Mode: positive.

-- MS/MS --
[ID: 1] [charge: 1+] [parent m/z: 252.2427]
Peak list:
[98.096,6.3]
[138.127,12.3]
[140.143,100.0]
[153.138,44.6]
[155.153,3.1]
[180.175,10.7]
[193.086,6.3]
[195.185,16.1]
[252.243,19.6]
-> Ion C15H30N3+, likely [M+H]+ of C15H29N3; structure open. Retention 1.8 min.

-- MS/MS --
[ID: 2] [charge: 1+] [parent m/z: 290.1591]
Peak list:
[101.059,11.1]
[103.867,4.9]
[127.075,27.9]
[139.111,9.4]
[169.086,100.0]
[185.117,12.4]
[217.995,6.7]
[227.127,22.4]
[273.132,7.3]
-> The ion is C13H24NO6+. Retention 2.1 min.

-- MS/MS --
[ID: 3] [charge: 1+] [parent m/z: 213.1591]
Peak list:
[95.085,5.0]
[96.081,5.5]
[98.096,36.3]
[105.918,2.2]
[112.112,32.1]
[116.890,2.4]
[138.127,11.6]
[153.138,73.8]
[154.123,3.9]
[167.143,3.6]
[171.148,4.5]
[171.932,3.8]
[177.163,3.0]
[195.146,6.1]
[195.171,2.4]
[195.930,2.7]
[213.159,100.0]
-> The ion is C11H21N2O2+. Retention 2.3 min.

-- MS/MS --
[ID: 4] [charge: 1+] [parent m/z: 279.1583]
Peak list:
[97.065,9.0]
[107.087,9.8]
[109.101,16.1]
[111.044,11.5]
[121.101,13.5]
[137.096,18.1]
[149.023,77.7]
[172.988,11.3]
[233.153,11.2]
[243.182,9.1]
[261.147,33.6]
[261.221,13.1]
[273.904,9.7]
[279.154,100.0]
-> Ion C16H23O4+, likely [M+H]+ of C16H22O4; structure open. Likely class: Benzene and substituted derivatives. Retention 2.7 min.

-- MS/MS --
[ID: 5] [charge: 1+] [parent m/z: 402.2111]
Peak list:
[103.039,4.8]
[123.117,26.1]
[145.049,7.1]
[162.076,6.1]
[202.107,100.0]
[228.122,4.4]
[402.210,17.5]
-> Ion C19H32NO8+, likely [M+H]+ of C19H31NO8; structure open. Likely class: Carboxylic acids and derivatives. Retention 2.7 min.
Candidates for C19H31NO8 [M+H]+, with the chance of each: CC1(C)CC(OC(=O)CCC(=O)O)CC(C)(C)N1CCOC(=O)CCC(=O)O (in silico) (22%); other (78%)

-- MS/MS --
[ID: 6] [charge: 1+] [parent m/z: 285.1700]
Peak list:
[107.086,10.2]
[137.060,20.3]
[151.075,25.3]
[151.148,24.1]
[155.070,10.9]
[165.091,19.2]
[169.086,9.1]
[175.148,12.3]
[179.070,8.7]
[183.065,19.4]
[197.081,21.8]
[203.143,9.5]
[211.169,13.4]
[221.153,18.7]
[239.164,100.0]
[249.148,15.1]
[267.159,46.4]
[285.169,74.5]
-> Ion C15H25O5+, likely [M+H]+ of C15H24O5; structure open. Retention 3.0 min.

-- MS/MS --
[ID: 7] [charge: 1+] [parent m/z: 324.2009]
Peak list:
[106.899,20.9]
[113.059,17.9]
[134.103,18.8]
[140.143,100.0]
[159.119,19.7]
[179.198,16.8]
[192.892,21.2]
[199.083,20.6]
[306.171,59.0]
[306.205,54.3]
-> Unassigned. Retention 4.8 min.

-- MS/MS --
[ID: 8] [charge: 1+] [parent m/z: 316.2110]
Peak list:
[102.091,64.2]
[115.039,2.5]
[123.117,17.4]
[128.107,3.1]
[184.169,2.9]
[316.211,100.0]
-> Ion C16H30NO5+, likely [M+H]+ of C16H29NO5; structure open. Likely class: Fatty Acyls. Retention 4.9 min.
Candidates for C16H29NO5 [M+H]+, with the chance of each: COC(=O)CCC(=O)OCCN1C(C)(C)CC(O)CC1(C)C (11%); CC1(C)CC(OC(=O)CCCC(=O)O)CC(C)(C)N1CCO (in silico) (3%); COC(=O)CCC(=O)OC1CC(C)(C)N(CCO)C(C)(C)C1 (in silico) (3%); other (83%)

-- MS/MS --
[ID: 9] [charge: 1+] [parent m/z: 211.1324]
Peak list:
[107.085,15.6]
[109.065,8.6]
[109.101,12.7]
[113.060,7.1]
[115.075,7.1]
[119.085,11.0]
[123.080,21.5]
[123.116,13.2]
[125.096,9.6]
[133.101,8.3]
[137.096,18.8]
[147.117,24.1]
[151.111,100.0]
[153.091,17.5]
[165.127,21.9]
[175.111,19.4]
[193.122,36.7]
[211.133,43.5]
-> Ion C12H19O3+, likely [M+H]+ of C12H18O3; structure open. Retention 4.9 min.

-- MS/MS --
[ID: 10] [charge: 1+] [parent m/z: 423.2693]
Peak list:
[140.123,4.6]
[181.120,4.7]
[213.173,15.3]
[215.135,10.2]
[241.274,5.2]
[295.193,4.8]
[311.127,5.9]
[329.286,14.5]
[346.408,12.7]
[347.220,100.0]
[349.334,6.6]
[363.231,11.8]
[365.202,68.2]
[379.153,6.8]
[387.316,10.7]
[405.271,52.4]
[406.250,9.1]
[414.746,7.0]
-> Unassigned. Retention 5.0 min.

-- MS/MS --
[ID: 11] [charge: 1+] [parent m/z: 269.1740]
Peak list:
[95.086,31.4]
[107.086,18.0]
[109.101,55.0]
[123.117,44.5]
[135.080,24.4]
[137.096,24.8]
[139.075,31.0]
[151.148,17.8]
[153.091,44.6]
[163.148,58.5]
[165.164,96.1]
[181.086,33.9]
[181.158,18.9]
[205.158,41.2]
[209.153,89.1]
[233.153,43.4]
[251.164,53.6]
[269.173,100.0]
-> The ion is C15H25O4+. Retention 5.3 min.

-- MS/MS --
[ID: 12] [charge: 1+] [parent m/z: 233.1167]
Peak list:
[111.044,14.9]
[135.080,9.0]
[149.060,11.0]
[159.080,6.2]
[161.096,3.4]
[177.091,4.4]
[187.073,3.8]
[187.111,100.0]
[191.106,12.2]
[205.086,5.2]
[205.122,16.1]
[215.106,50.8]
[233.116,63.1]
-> Ion C14H17O3+, likely [M+H]+ of C14H16O3; structure open. Retention 5.9 min.

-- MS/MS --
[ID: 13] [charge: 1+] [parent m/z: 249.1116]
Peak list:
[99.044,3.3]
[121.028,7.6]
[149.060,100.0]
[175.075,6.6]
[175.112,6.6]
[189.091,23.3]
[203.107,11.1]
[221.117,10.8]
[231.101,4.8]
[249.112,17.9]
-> The ion is C14H17O4+. Retention 6.0 min.

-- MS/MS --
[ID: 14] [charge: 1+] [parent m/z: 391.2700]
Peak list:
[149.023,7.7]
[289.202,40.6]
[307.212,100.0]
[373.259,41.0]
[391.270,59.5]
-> Ion C21H35N4O3+, likely [M+H]+ of C21H34N4O3; structure open. Retention 6.3 min.
Candidates for C21H34N4O3 [M+H]+, with the chance of each: CCCCC(=O)Nc1cc(NC(=O)CCCC)c(NC(=O)CCCC)cc1N (in silico) (13%); CC(C)(C)C(=O)Nc1cc(NC(=O)C(C)(C)C)c(NC(=O)C(C)(C)C)cc1N (in silico) (5%); other (82%)

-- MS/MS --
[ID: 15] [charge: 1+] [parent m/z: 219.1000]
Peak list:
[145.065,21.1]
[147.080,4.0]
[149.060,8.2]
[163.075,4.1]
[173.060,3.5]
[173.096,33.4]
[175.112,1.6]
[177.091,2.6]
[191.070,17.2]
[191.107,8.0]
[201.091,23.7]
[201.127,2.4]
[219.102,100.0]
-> The ion is C13H15O3+. Retention 6.6 min.

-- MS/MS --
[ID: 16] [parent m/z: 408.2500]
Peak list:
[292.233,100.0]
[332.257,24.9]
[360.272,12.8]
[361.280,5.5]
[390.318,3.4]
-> No annotation. Retention 6.7 min.

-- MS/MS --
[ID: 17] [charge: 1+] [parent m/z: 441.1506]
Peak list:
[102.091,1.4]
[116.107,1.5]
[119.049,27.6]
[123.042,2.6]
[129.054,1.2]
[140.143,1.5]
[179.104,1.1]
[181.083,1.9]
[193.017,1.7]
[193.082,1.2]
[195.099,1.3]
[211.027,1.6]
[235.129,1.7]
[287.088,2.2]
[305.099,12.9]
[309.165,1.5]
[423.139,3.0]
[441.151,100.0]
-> Ion C22H26NaO8+, likely [M+Na]+ of C22H26O8; structure open. Likely class: Benzene and substituted derivatives. Retention 6.7 min.
Candidates for C22H26O8 [M+Na]+, with the chance of each: Cc1ccc(C(=O)OCC(O)C(O)C(O)C(O)COC(=O)c2ccc(C)cc2)cc1 (in silico) (13%); O=C(Cc1ccccc1)OCC(O)C(O)C(O)C(O)COC(=O)Cc1ccccc1 (3%); other (84%)

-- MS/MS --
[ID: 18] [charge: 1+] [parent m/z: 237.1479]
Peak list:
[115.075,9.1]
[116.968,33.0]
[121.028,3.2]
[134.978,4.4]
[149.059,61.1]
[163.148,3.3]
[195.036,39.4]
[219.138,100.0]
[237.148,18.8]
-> Ion C14H21O3+, likely [M+H]+ of C14H20O3; structure open. Retention 6.7 min.

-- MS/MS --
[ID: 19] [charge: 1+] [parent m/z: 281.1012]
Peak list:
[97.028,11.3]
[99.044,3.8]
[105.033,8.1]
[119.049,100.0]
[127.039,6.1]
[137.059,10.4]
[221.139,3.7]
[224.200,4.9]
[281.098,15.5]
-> The ion is C14H17O6+. Retention 7.5 min.

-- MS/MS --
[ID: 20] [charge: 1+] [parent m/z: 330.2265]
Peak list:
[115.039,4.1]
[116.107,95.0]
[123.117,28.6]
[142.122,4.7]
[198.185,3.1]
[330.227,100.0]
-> Ion C17H32NO5+, likely [M+H]+ of C17H31NO5; structure open. Likely class: Fatty Acyls. Retention 7.7 min.
Candidates for C17H31NO5 [M+H]+, with the chance of each: COCCN1C(C)(C)CC(OC(=O)CCCC(=O)O)CC1(C)C (in silico) (9%); COCCN1C(C)(C)CC(OC(=O)CCC(=O)OC)CC1(C)C (in silico) (6%); other (85%)

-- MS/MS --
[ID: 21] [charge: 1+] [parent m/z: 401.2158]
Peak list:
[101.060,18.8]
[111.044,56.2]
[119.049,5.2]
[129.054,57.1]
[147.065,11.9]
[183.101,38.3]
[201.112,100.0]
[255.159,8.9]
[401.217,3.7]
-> The ion is C20H33O8+. Likely class: Carboxylic acids and derivatives. Retention 7.7 min.

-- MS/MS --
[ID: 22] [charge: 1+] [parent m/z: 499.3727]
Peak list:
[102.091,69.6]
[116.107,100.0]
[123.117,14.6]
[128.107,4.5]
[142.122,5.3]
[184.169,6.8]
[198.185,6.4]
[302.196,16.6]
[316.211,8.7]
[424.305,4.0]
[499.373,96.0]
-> Ion C27H51N2O6+, likely [M+H]+ of C27H50N2O6; structure open. Retention 9.0 min.

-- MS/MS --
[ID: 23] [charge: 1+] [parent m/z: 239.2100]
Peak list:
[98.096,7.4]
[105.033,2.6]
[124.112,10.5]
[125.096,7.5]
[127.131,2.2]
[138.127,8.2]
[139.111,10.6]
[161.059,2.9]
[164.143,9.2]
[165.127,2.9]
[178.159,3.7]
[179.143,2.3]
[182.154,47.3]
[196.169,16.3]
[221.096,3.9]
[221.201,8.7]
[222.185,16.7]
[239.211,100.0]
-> The ion is C14H27N2O+. Retention 9.3 min.

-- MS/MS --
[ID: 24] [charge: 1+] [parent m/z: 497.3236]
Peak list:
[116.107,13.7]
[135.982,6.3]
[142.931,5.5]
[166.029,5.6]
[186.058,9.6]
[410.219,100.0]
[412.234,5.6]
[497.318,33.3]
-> Unassigned. Retention 9.5 min.

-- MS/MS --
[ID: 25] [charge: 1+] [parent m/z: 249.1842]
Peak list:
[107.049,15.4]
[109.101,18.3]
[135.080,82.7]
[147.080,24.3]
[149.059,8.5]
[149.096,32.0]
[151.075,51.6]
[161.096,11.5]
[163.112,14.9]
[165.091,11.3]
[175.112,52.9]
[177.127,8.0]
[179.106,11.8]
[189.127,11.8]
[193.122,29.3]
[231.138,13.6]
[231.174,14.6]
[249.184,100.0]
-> The ion is C16H25O2+. Retention 9.6 min.

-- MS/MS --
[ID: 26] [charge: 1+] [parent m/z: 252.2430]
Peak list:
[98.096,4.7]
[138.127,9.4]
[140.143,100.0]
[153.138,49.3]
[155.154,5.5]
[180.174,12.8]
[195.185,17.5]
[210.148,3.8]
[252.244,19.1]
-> Ion C15H30N3+, likely [M+H]+ of C15H29N3; structure open. Retention 9.7 min.

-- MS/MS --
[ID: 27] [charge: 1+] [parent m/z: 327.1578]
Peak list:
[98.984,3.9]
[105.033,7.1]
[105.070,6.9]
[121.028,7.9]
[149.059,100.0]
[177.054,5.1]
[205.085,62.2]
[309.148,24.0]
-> The ion is C20H23O4+. Likely class: Organooxygen compounds. Retention 10.0 min.

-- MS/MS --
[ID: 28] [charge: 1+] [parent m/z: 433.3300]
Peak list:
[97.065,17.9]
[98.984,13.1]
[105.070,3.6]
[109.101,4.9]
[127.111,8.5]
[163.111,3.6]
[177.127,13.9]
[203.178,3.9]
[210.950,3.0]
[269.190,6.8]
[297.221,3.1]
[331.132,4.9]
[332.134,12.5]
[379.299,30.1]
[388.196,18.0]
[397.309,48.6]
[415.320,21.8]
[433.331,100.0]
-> The ion is C27H45O4+. Likely class: Steroids and steroid derivatives. Retention 10.5 min.
Candidates for C27H44O4 [M+H]+, with the chance of each: Calcitetrol, C=C1C(=CC=C2CCCC3(C)C2CCC3C(C)CCC(O)C(C)(C)O)CC(O)CC1O (25%); CC(CCC(O)C(C)(C)O)C1CCC2C3C(=O)C=C4CC(O)CCC4(C)C3CCC12C (7%); 7alpha,12alpha,26-trihydroxycholest-4-en-3-one, CC(CO)CCCC(C)C1CCC2C3C(O)CC4=CC(=O)CCC4(C)C3CC(O)C12C (5%); other (63%)

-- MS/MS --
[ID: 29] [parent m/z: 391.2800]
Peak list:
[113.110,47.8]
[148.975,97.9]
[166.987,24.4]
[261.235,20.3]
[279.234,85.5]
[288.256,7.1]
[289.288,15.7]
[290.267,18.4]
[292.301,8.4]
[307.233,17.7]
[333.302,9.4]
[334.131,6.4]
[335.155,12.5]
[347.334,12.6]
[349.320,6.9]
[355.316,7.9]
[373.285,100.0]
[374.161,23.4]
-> Unassigned. Retention 10.6 min.

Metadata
Species: Homo sapiens
Acquired on: LTQ Orbitrap Velos
Treatment: mock infection
Time: 48 h
Material: primary human airway epithelial cells
Extract: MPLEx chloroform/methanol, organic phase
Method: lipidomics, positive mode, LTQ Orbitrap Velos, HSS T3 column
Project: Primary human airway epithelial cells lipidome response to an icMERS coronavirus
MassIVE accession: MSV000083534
